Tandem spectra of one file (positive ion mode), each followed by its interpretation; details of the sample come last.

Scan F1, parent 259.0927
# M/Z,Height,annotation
70.0656,43,C4H8N+ (C6H7NO6 lost)
78.9806,24,
84.0445,999,C4H6NO+ (C6H9NO5 lost)
84.0807,31,
86.0968,26,
102.0553,83,C4H8NO2+ (C6H7NO4 lost)
119.0343,44,C4H7O4+ (C6H8N2O2 lost)
130.0500,783,C5H8NO3+ (C5H7NO3 lost)
147.0655,57,C6H11O4+ (C4H4N2O2 lost)
148.0606,223,C5H10NO4+ (C5H5NO2 lost)
148.1958,34,
167.0815,55,C8H11N2O2+ (C2H4O4 lost)
171.8002,36,
174.9905,33,
195.0758,52,C9H11N2O3+ (CH2O2 + H2O lost)
210.7567,30,
213.0873,40,C9H13N2O4+ (CH2O2 lost)
241.0831,169,C10H13N2O5+ (H2O lost)
Call: Composition C10H15N2O6+; not identified further. Likely class: Carboxylic acids and derivatives. Observed at 21 s.

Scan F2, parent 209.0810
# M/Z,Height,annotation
55.0184,72,C3H3O+ (C8H10O3 lost)
59.8891,27,
70.0656,44,
71.0495,149,C4H7O+ (C7H6O3 lost)
82.0560,28,
91.0545,50,C7H7+ (C4H6O4 lost)
93.0701,63,C7H9+ (C4H4O4 lost)
94.0655,36,
99.0445,45,C5H7O2+ (C6H6O2 lost)
103.0543,56,C8H7+ (C3H6O4 lost)
107.0494,65,C7H7O+ (C4H6O3 lost)
118.0950,29,
119.0490,31,
121.0399,90,
121.0649,214,C8H9O+ (C3H4O3 lost)
131.0494,170,C9H7O+ (C2H6O3 lost)
134.0364,27,
135.0429,28,
139.0506,61,
145.0288,61,C9H5O2+ (C2H8O2 lost)
146.0589,28,
149.0600,367,C9H9O2+ (C2H4O2 lost)
159.0439,200,C10H7O2+ (CH6O2 lost)
163.0384,48,C9H7O3+ (C2H6O lost)
163.0757,31,
177.0547,999,C10H9O3+ (CH4O lost)
181.0982,33,
191.0823,784,
191.1069,33,
194.0565,44,
209.0793,196,precursor
Call: Composition C11H13O4+; not identified further. Observed at 24 s.

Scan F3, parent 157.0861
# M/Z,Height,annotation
55.0184,141,C3H3O+ (C5H10O2 lost)
55.0548,137,C4H7+ (C4H6O3 lost)
57.0340,39,
59.0497,54,C3H7O+ (C5H6O2 lost)
67.0546,70,C5H7+ (C3H6O3 lost)
69.0339,144,C4H5O+ (C4H8O2 lost)
69.0702,345,C5H9+ (C3H4O3 lost)
71.0495,273,C4H7O+ (C4H6O2 lost)
79.0545,58,C6H7+ (C2H6O3 lost)
81.0338,29,
81.0702,37,
83.0494,170,C5H7O+ (C3H6O2 lost)
83.0856,127,C6H11+ (C2H2O3 lost)
85.0649,38,
87.0442,52,C4H7O2+ (C4H6O lost)
93.0700,197,C7H9+ (CH2O2 + H2O lost)
95.0494,67,C6H7O+ (C2H6O2 lost)
97.0285,525,C5H5O2+ (C3H8O lost)
97.0649,999,C6H9O+ (C2H4O2 lost)
99.0442,443,C5H7O2+ (C3H6O lost)
101.0599,54,C5H9O2+ (C3H4O lost)
109.0652,36,
110.0714,55,
111.0078,70,
111.0442,173,C6H7O2+ (C2H6O lost)
111.0745,142,
111.0806,705,C7H11O+ (CH2O2 lost)
115.0755,279,C6H11O2+ (C2H2O lost)
115.0868,62,
121.0648,36,
125.0234,374,
129.0183,32,
129.0911,63,C7H13O2+ (CO lost)
139.0391,138,
139.0754,572,C8H11O2+ (H2O lost)
157.0850,64,precursor
Call: Composition C8H13O3+; not identified further. Observed at 25 s.

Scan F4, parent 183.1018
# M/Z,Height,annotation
67.0546,91,C5H7+ (C5H8O3 lost)
69.0339,98,C4H5O+ (C6H10O2 lost)
71.0495,156,C4H7O+ (C6H8O2 lost)
77.8779,89,
81.0701,161,C6H9+ (C4H6O3 lost)
83.0494,114,C5H7O+ (C5H8O2 lost)
85.0286,84,C4H5O2+ (C6H10O lost)
91.0543,76,C7H7+ (C3H8O3 lost)
93.0700,201,C7H9+ (C3H6O3 lost)
95.0493,999,C6H7O+ (C4H8O2 lost)
95.0856,424,C7H11+ (C3H4O3 lost)
97.0648,195,C6H9O+ (C4H6O2 lost)
99.0442,174,C5H7O2+ (C5H8O lost)
101.0600,95,C5H9O2+ (C5H6O lost)
105.0700,77,C8H9+ (C2H6O3 lost)
109.0649,168,C7H9O+ (C3H6O2 lost)
109.1013,84,C8H13+ (C2H2O3 lost)
111.0810,227,C7H11O+ (C3H4O2 lost)
113.0961,137,C7H13O+ (C3H2O2 lost)
113.9638,323,
119.0856,177,C9H11+ (CH2O2 + H2O lost)
123.0441,870,C7H7O2+ (C3H8O lost)
123.0804,591,
125.0599,424,C7H9O2+ (C3H6O lost)
131.9739,65,
133.0284,117,
137.0599,160,C8H9O2+ (C2H6O lost)
137.0792,82,
137.0959,262,C9H13O+ (CH2O2 lost)
140.0467,180,C7H8O3+•
141.9581,66,
147.0804,185,C10H11O+ (2 H2O lost)
155.0703,286,C8H11O3+ (C2H4 lost)
165.0544,100,
165.0914,420,C10H13O2+ (H2O lost)
183.1006,252,precursor
Call: Composition C10H15O3+; not identified further. Observed at 26 s.

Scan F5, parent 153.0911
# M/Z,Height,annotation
55.0184,40,C3H3O+ (C6H10O lost)
55.0547,31,
65.0390,49,C5H5+ (C4H8O2 lost)
67.0547,55,C5H7+ (C4H6O2 lost)
68.9977,21,
69.0338,23,
69.0701,22,
79.0545,105,C6H7+ (C3H6O2 lost)
81.0700,75,C6H9+ (C3H4O2 lost)
83.0493,92,C5H7O+ (C4H6O lost)
83.0858,25,
91.0542,22,
93.0336,42,C6H5O+ (C3H8O lost)
93.0701,114,C7H9+ (C2H4O2 lost)
95.0492,999,C6H7O+ (C3H6O lost)
97.0286,49,C5H5O2+ (C4H8 lost)
97.0649,49,C6H9O+ (C3H4O lost)
99.0443,41,C5H7O2+ (C4H6 lost)
107.0492,91,C7H7O+ (C2H6O lost)
107.0855,85,C8H11+ (CH2O2 lost)
109.0650,113,C7H9O+ (C2H4O lost)
111.0442,194,C6H7O2+ (C3H6 lost)
111.0806,586,C7H11O+ (C2H2O lost)
121.0396,26,
125.0236,25,
125.0599,141,C7H9O2+ (C2H4 lost)
125.0964,54,C8H13O+ (CO lost)
135.0444,25,
135.0804,68,C9H11O+ (H2O lost)
153.0911,165,precursor
Call: Composition C9H13O2+; not identified further. Observed at 29 s.

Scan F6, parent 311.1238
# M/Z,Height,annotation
50.8953,53,
73.9083,62,
77.8781,94,
77.8821,76,
84.0448,302,C4H6NO+
119.0495,86,C8H7O+ (C6H12N2O5 lost)
119.1104,63,
123.0443,179,C7H7O2+ (C7H12N2O4 lost)
130.0503,148,C5H8NO3+ (piece *C(=O)CCC(N)C(=O)O)
136.0758,828,C8H10NO+ tyrosine immonium
147.0446,164,C9H7O2+ (C5H12N2O4 lost)
165.0549,999,C9H9O3+ (piece *C(Cc1ccc(O)cc1)C(=O)O)
182.0815,858,C9H12NO3+ (piece *NC(Cc1ccc(O)cc1)C(=O)O)
202.0862,83,C12H12NO2+ (C2H7NO4 lost)
247.1088,87,
294.0975,117,C14H16NO6+ (NH3 lost)
311.1219,96,precursor
Call: Putatively Glutamyltyrosine (C14H18N2O6, [M+H]+): NC(CCC(=O)NC(Cc1ccc(O)cc1)C(=O)O)C(=O)O. (Organic acids and derivatives > Carboxylic acids and derivatives). Observed at 29 s.

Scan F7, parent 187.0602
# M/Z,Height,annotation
57.0340,260,C3H5O+ (C5H6O4 lost)
69.0339,119,C4H5O+ (C4H6O4 lost)
81.0700,44,C6H9+ (C2H2O5 lost)
85.0286,655,C4H5O2+ (C4H6O3 lost)
87.0078,22,
95.0129,999,C5H3O2+ (C3H8O3 lost)
95.0857,24,
97.0286,359,C5H5O2+ (C3H6O3 lost)
97.0650,22,
99.0441,26,
99.0804,29,
103.0027,346,C3H3O4+ (C5H8O lost)
109.0651,35,
111.0078,33,
113.0234,272,C5H5O3+ (C3H6O2 lost)
113.0596,32,
115.0027,52,C4H3O4+ (C4H8O lost)
115.0392,37,
123.0807,37,
125.0598,67,C7H9O2+ (CH2O3 lost)
127.0754,31,
129.0184,98,C5H5O4+ (C3H6O lost)
139.0392,63,C7H7O3+ (CH4O2 lost)
141.0184,387,C6H5O4+ (C2H6O lost)
141.0550,29,
141.0908,32,
157.0499,32,
159.0290,99,C6H7O5+ (C2H4 lost)
169.0498,55,C8H9O4+ (H2O lost)
187.0602,76,precursor
Call: C8H11O5+; most likely C8H10O5 as [M+H]+. No structure assigned. Observed at 30 s.

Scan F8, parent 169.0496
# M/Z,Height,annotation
55.0184,21,
57.0340,50,C3H5O+ (C5H4O3 lost)
67.0183,39,
81.0702,31,
85.0286,181,C4H5O2+ (C4H4O2 lost)
95.0128,113,C5H3O2+ (C3H6O2 lost)
95.0493,28,
95.0856,24,
109.0649,73,
111.0441,27,
113.0234,80,C5H5O3+ (C3H4O lost)
123.0440,30,
123.0804,39,
141.0183,999,C6H5O4+ (C2H4 lost)
141.0544,33,
169.0498,134,precursor
Call: Composition C8H9O4+; not identified further. Observed at 30 s.

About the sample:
Species: Homo sapiens
Acquired on: Q Exactive
Run details: material: skin swab
Project: Pharm vs Control Skin study
